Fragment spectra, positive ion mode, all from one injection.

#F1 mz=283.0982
{"peaks": [[283.0966, 1000, "C17H15O4+ (precursor)"], [265.0865, 62, "C17H13O3+"], [259.8969, 22], [241.0858, 316, "C15H13O3+"], [240.0778, 111, "C15H12O3+•"], [236.8792, 67], [231.8997, 86], [214.7570, 13], [199.0749, 102, "C13H11O2+"], [154.8964, 13], [143.1111, 16], [114.9187, 13], [101.1186, 13], [53.9224, 16]]}
Identity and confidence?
Ion C17H15O4+, likely [M+H]+ of C17H14O4; structure open. (p = 0.97). Retention time: 55.1 min.
Candidates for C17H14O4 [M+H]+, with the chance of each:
  CC(=O)Cc1cc2cccc3c2-c(cc(=O)c3=C(C)O)o1, p=46%
  CC1=Cc2cccc3c4c(cc(c23)O1)OC(C)(O)CC4=O, p=8%
  something else, p=46%

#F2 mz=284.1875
{"peaks": [[266.1750, 428, "C15H24NO3+"], [238.1802, 1000, "C14H24NO2+"], [220.1702, 50, "C14H22NO+"], [212.2009, 181, "C13H26NO+"], [210.1852, 127, "C13H24NO+"], [168.1389, 41, "C10H18NO+"], [70.0297, 149, "C3H4NO+"]]}
Which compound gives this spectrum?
Ion formula C15H26NO4+; adduct and structure open. (p = 1.00). Retention time: 55.3 min.

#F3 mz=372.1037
{"peaks": [[326.1324, 50], [326.0958, 1000, "C17H16N3O2S+"], [308.0845, 42, "C17H14N3OS+"], [273.0328, 354, "C13H9N2O3S+"], [183.0588, 670, "C8H11N2OS+"], [165.0487, 61, "C8H9N2S+"], [144.0445, 940, "C9H6NO+"]]}
What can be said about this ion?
Ion C18H18N3O4S+, likely [M+H]+ of C18H17N3O4S; structure open. Class: Indoles and derivatives. (p = 0.99). Retention time: 55.3 min.
Candidates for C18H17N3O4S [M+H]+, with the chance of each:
  CC(C)C(NC(=O)c1csc(C(=O)c2c[nH]c3ccccc23)n1)C(=O)O (in silico), p=23%
  something else, p=77%

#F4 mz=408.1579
{"peaks": [[408.1566, 182, "C22H22N3O5+ (precursor)"], [362.1498, 144, "C21H20N3O3+"], [309.0870, 1000, "C17H13N2O4+"], [281.0917, 555, "C16H13N2O3+"], [263.0810, 422, "C16H11N2O2+"]]}
Which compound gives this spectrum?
Ion C22H22N3O5+, likely [M+H]+ of C22H21N3O5; structure open. (p = 0.94). Retention time: 55.5 min.
Candidates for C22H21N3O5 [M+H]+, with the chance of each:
  CC(C)C(NC(=O)c1cc2c([nH]c3ccccc32)c(-c2ccc(CO)o2)n1)C(=O)O (in silico), p=23%
  something else, p=77%

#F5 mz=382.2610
{"peaks": [[382.2615, 85, "C21H36NO5+ (precursor)"], [364.2484, 473, "C21H34NO4+"], [341.1834, 159], [326.1971, 495, "C17H28NO5+"], [308.1843, 360], [234.9679, 42], [219.1739, 414, "C15H23O+"], [126.9176, 40], [122.0816, 646, "C4H12NO3+"], [110.0846, 43], [104.0712, 1000, "C4H10NO2+"], [86.0609, 158, "C4H8NO+"]]}
Best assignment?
Ion C21H36NO5+, likely [M+H]+ of C21H35NO5; structure open. (p = 0.99). Retention time: 55.6 min.
Candidates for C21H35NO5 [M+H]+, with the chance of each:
  CC(C)(C)c1cc(CCC(=O)NC(CO)(CO)CO)cc(C(C)(C)C)c1O (in silico), p=20%
  CC(C)(C)c1cc(CCC(=O)OCC(N)(CO)CO)cc(C(C)(C)C)c1O (in silico), p=4%
  something else, p=76%

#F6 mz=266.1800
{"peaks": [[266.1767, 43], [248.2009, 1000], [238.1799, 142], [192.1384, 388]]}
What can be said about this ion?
No annotation. Retention time: 55.6 min.

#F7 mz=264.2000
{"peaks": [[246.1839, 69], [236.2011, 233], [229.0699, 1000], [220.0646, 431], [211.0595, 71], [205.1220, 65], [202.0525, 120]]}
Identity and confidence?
Not annotated. Retention time: 55.7 min.

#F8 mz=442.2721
{"peaks": [[442.2711, 437, "C25H36N3O4+ (precursor)"], [424.2600, 563, "C25H34N3O3+"], [410.2442, 203, "C24H32N3O3+"], [407.2336, 94, "C25H31N2O3+"], [396.2646, 49, "C24H34N3O2+"], [382.2479, 80, "C23H32N3O2+"], [379.2384, 61, "C24H31N2O2+"], [364.2396, 45, "C23H30N3O+"], [234.1862, 68, "C15H24NO+"], [224.2009, 175, "C14H26NO+"], [219.0765, 1000, "C11H11N2O3+"], [201.0659, 134, "C11H9N2O2+"], [187.0506, 186, "C10H7N2O2+"], [177.0660, 988, "C9H9N2O2+"], [176.0707, 87, "C10H10NO2+"], [175.0867, 334, "C10H11N2O+"], [161.0719, 63, "C9H9N2O+"], [92.0502, 62, "C6H6N+"]]}
What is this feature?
Tentative composition C25H36N3O4+. (p = 0.81). Retention time: 56.0 min.

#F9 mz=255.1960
{"peaks": [[237.1847, 1000, "C15H25O2+"], [219.1740, 511, "C15H23O+"], [209.1905, 368, "C14H25O+"], [195.1743, 534, "C13H23O+"], [191.1796, 252, "C14H23+"], [181.1588, 460], [177.1639, 504, "C13H21+"], [163.1482, 482, "C12H19+"], [153.1274, 312, "C10H17O+"], [139.1116, 299, "C9H15O+"], [135.1169, 424, "C10H15+"], [123.1171, 239, "C9H15+"], [121.1015, 683, "C9H13+"], [109.1017, 627, "C8H13+"], [107.0860, 331, "C8H11+"], [97.1017, 294, "C7H13+"], [95.0863, 831, "C7H11+"], [93.0706, 230, "C7H9+"], [83.0864, 458, "C6H11+"], [81.0707, 660, "C6H9+"], [69.0709, 236, "C5H9+"], [57.0346, 985]]}
What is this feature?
Level 3: related to the [M+H-2H2O]+ ion of bempedoic acid, CC(C)(CCCCCC(O)CCCCCC(C)(C)C(=O)O)C(=O)O, with -C4H6 (-54.0470 Da). Ion formula C15H27O3+. The formula is firmer than the structure. Retention time: 56.0 min.

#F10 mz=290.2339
{"peaks": [[255.1953, 144, "C15H27O3+"], [237.1849, 1000, "C15H25O2+"], [219.1745, 267, "C15H23O+"], [209.1899, 280, "C14H25O+"], [201.1638, 79, "C15H21+"], [195.1745, 384, "C13H23O+"], [191.1797, 114, "C14H23+"], [181.1586, 176, "C12H21O+"], [177.1637, 193, "C13H21+"], [163.1483, 104, "C12H19+"], [153.1274, 93, "C10H17O+"], [139.1120, 95, "C9H15O+"], [135.1170, 90, "C10H15+"], [123.1170, 64, "C9H15+"], [121.1017, 138, "C9H13+"], [109.1017, 160, "C8H13+"], [107.0861, 85, "C8H11+"], [97.1017, 79, "C7H13+"], [95.0863, 200, "C7H11+"], [83.0863, 78, "C6H11+"], [81.0707, 123, "C6H9+"], [57.0345, 156, "C3H5O+"]]}
What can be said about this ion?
Ion C15H32NO4+, likely [M+NH4]+ of C15H28O4; structure open. (p = 0.94). Retention time: 56.0 min.

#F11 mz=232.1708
{"peaks": [[232.1696, 1000, "C15H22NO+ (precursor)"], [224.2287, 27], [204.1745, 292, "C14H22N+"], [148.0759, 556, "C9H10NO+"], [143.1810, 24], [134.0600, 89, "C8H8NO+"], [108.0455, 54, "C6H6NO+"], [95.0863, 37, "C7H11+"], [81.0707, 98, "C6H9+"], [67.0551, 94, "C5H7+"]]}
What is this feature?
Ion formula C15H22NO+; adduct and structure open. (p = 1.00). Retention time: 56.1 min.

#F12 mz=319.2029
{"peaks": [[319.2017, 1000, "C18H27N2O3+ (precursor)"], [301.1910, 331, "C18H25N2O2+"], [291.2068, 333, "C17H27N2O2+"], [276.1959, 33, "C17H26NO2+"], [263.1475, 49], [262.1440, 17, "C15H20NO3+"], [258.1853, 106, "C17H24NO+"], [245.1289, 26, "C14H17N2O2+"], [203.0814, 21, "C11H11N2O2+"], [179.0453, 106, "C8H7N2O3+"], [151.0506, 23, "C7H7N2O2+"]]}
What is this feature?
Ion C18H27N2O3+, likely [M+H]+ of C18H26N2O3; structure open. (p = 0.74). Retention time: 56.4 min.

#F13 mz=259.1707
{"peaks": [[259.1697, 1000, "C17H23O2+ (precursor)"], [235.8714, 83], [225.8872, 199], [217.1595, 282, "C15H21O+"], [203.1071, 363, "C13H15O2+"], [199.1894, 92], [189.0921, 77, "C12H13O2+"], [185.0960, 72, "C13H13O+"], [177.0909, 71, "C11H13O2+"], [161.0966, 125, "C11H13O+"], [117.1134, 56], [81.0818, 56], [57.0709, 104, "C4H9+"]]}
What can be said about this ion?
Ion formula C17H23O2+; adduct and structure open. (p = 0.92). Retention time: 56.4 min.

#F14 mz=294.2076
{"peaks": [[277.1797, 133, "C17H25O3+"], [276.1958, 350, "C17H26NO2+"], [259.1693, 1000, "C17H23O2+"], [248.2007, 80, "C16H26NO+"], [241.1584, 48, "C17H21O+"], [233.1900, 67, "C16H25O+"], [231.1741, 155, "C16H23O+"], [213.1636, 45, "C16H21+"], [203.1790, 45, "C15H23+"], [203.1071, 50], [199.1481, 61, "C15H19+"], [189.0909, 99], [163.1119, 75, "C11H15O+"]]}
Best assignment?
Ion formula C17H28NO3+; adduct and structure open. (p = 0.99). Retention time: 56.5 min.

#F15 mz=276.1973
{"peaks": [[276.1959, 174, "C17H26NO2+ (precursor)"], [259.1693, 1000, "C17H23O2+"], [248.2009, 124, "C16H26NO+"], [241.1590, 117, "C17H21O+"], [233.1901, 86, "C16H25O+"], [231.1744, 383, "C16H23O+"], [217.1589, 70, "C15H21O+"], [213.1637, 143, "C16H21+"], [203.1797, 107, "C15H23+"], [203.1069, 127, "C13H15O2+"], [199.1482, 294, "C15H19+"], [189.1638, 181, "C14H21+"], [189.1273, 80, "C13H17O+"], [189.0911, 201, "C12H13O2+"], [175.1119, 117, "C12H15O+"], [163.1119, 447, "C11H15O+"], [161.0963, 131, "C11H13O+"], [157.1013, 105, "C12H13+"], [147.1170, 109, "C11H15+"], [145.1012, 148, "C11H13+"], [133.1013, 152, "C10H13+"], [107.0498, 79, "C7H7O+"]]}
Identity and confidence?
Tentative composition C17H26NO2+. (p = 0.56). Retention time: 56.9 min.

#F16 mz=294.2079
{"peaks": [[277.1794, 44, "C17H25O3+"], [276.1958, 462, "C17H26NO2+"], [259.1692, 1000, "C17H23O2+"], [258.1853, 71, "C17H24NO+"], [248.2008, 182, "C16H26NO+"], [241.1585, 79, "C17H21O+"], [233.1900, 162, "C16H25O+"], [231.1744, 283, "C16H23O+"], [217.1589, 46, "C15H21O+"], [213.1638, 81, "C16H21+"], [203.1795, 75, "C15H23+"], [203.1068, 59], [199.1481, 171, "C15H19+"], [189.1637, 93, "C14H21+"], [189.0910, 79], [175.1120, 48, "C12H15O+"], [163.1118, 254, "C11H15O+"], [161.0961, 44, "C11H13O+"], [145.1014, 82, "C11H13+"], [133.1012, 49, "C10H13+"]]}
Best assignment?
Ion formula C17H28NO3+; adduct and structure open. (p = 0.99). Retention time: 56.9 min.

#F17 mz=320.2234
{"peaks": [[320.2220, 1000, "C19H30NO3+ (precursor)"], [302.2116, 481, "C19H28NO2+"], [274.2166, 888, "C18H28NO+"], [178.1226, 42, "C11H16NO+"]]}
What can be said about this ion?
Ion C19H30NO3+, likely [M+H]+ of C19H29NO3; structure open. (p = 0.97). Retention time: 56.9 min.
Candidates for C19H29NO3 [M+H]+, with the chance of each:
  CC(C(=O)O)N1CC2=C(C1=O)C1(C)CCC(C)C(C)(C)C1CC2 (in silico), p=8%
  Iromycin E, CCCC1=C(CC=C(C)CC=CC(C)C)N=C(O)C(C)(O)C1=O, p=6%
  cinnabaramide C, CCCCCCC1C(=O)NC2(CC3C=CCCC3)C(=O)OC12C, p=3%
  CC1(C)CCCC2(C)C3=C(CCC12)C(=O)N(CCCC(=O)O)C3 (in silico), p=3%
  something else, p=80%

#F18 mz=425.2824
{"peaks": [[308.2220, 1000, "C18H30NO3+"], [290.2111, 390, "C18H28NO2+"], [278.2126, 71, "C17H28NO2+"], [248.2014, 83, "C16H26NO+"]]}
Best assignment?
Ion C26H37N2O3+, likely [M+H]+ of C26H36N2O3; structure open. (p = 0.90). Retention time: 57.5 min.

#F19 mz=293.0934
{"peaks": [[293.0921, 230, "C17H13N2O3+ (precursor)"], [279.0763, 999, "C16H11N2O3+"], [251.0815, 1000, "C15H11N2O2+"], [233.0714, 156, "C15H9N2O+"], [205.0761, 66, "C14H9N2+"]]}
Identity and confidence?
Ion C17H13N2O3+, likely [M+H]+ of C17H12N2O3; structure open. (p = 0.99). Retention time: 57.5 min.
Candidates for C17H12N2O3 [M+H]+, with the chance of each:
  methyl 1-(furan-3-yl)-9H-pyrido[3,4-b]indole-3-carboxylate, COC(=O)c1cc2c([nH]c3ccccc32)c(-c2ccoc2)n1, p=38%
  methyl 1-(furan-2-yl)-9H-pyrido[3,4-b]indole-3-carboxylate, COC(=O)c1cc2c([nH]c3ccccc32)c(-c2ccco2)n1, p=21%
  something else, p=41%

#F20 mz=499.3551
{"peaks": [[250.1804, 302, "C15H24NO2+"], [232.1697, 1000, "C15H22NO+"], [148.0759, 94, "C9H10NO+"], [138.0914, 75, "C8H12NO+"], [122.0604, 193, "C7H8NO+"]]}
What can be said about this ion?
Ion formula C30H47N2O4+; adduct and structure open. (p = 0.97). Retention time: 57.7 min.

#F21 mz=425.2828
{"peaks": [[389.2585, 47, "C26H33N2O+"], [377.2587, 223, "C25H33N2O+"], [308.2220, 1000, "C18H30NO3+"], [290.2113, 408, "C18H28NO2+"], [278.2111, 122, "C17H28NO2+"], [262.2173, 40, "C17H28NO+"], [248.2009, 110, "C16H26NO+"], [236.2012, 92, "C15H26NO+"]]}
Identity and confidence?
Ion C26H37N2O3+, likely [M+H]+ of C26H36N2O3; structure open. (p = 0.90). Retention time: 58.3 min.

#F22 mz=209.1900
{"peaks": [[209.1902, 1000, "C14H25O+ (precursor)"], [203.9378, 80], [153.1282, 143, "C10H17O+"], [149.1332, 80, "C11H17+"], [135.1171, 223, "C10H15+"], [125.0966, 94, "C8H13O+"], [121.1016, 194, "C9H13+"], [109.1018, 267, "C8H13+"], [107.0859, 100, "C8H11+"], [97.1018, 68, "C7H13+"], [97.0656, 225, "C6H9O+"], [95.0863, 304, "C7H11+"], [93.0705, 93, "C7H9+"], [84.9605, 102], [83.0864, 187, "C6H11+"], [83.0500, 682, "C5H7O+"], [81.0706, 177, "C6H9+"], [69.0708, 197, "C5H9+"], [67.0553, 75, "C5H7+"], [57.0709, 76, "C4H9+"], [55.0552, 71, "C4H7+"], [55.0189, 71, "C3H3O+"]]}
Best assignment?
Ion formula C14H25O+; adduct and structure open. (p = 1.00). Retention time: 58.6 min.

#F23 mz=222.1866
{"peaks": [[222.1857, 1000, "C14H24NO+ (precursor)"], [157.9746, 66], [138.1280, 521, "C9H16N+"], [124.1125, 294, "C8H14N+"], [118.0447, 57], [112.1124, 54, "C7H14N+"], [95.0862, 197, "C7H11+"], [93.0708, 73, "C7H9+"], [81.0709, 182, "C6H9+"], [67.0553, 105, "C5H7+"], [65.0392, 49, "C5H5+"], [53.0641, 36], [50.0309, 45]]}
Which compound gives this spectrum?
Ion formula C14H24NO+; adduct and structure open. (p = 0.99). Retention time: 59.1 min.

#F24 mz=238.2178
{"peaks": [[238.2156, 165, "C15H28NO+ (precursor)"], [196.2061, 1000, "C13H26N+"], [179.1796, 47, "C13H23+"], [109.1021, 93, "C8H13+"], [95.0863, 118, "C7H11+"], [81.0710, 80, "C6H9+"], [60.0455, 99, "C2H6NO+"]]}
What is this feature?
Ion formula C15H28NO+; adduct and structure open. (p = 1.00). Retention time: 59.2 min.

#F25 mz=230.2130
{"peaks": [[213.1850, 1000, "C13H25O2+"], [177.1639, 132, "C13H21+"], [135.1173, 56, "C10H15+"], [121.1016, 50, "C9H13+"], [109.1017, 68, "C8H13+"], [95.0862, 113, "C7H11+"], [81.0708, 77, "C6H9+"], [71.0501, 94, "C4H7O+"]]}
Annotation?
Ion C13H28NO2+, likely [M+NH4]+ of C13H24O2; structure open. Class: Organooxygen compounds. (p = 0.96). Retention time: 59.5 min.
Candidates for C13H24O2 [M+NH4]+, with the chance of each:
  11-methyldodecane-2,10-dione, CC(=O)CCCCCCCC(=O)C(C)C, p=8%
  tridecane-2,12-dione, CC(=O)CCCCCCCCCC(C)=O, p=5%
  something else, p=87%

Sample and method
Source: Streptomyces coelicolor
Instrument: Diones UltiMate 3000
Preparation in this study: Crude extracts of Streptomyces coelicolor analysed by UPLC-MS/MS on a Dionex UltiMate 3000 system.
Project: Streptomyces data August 2019
Tags: Streptomyces
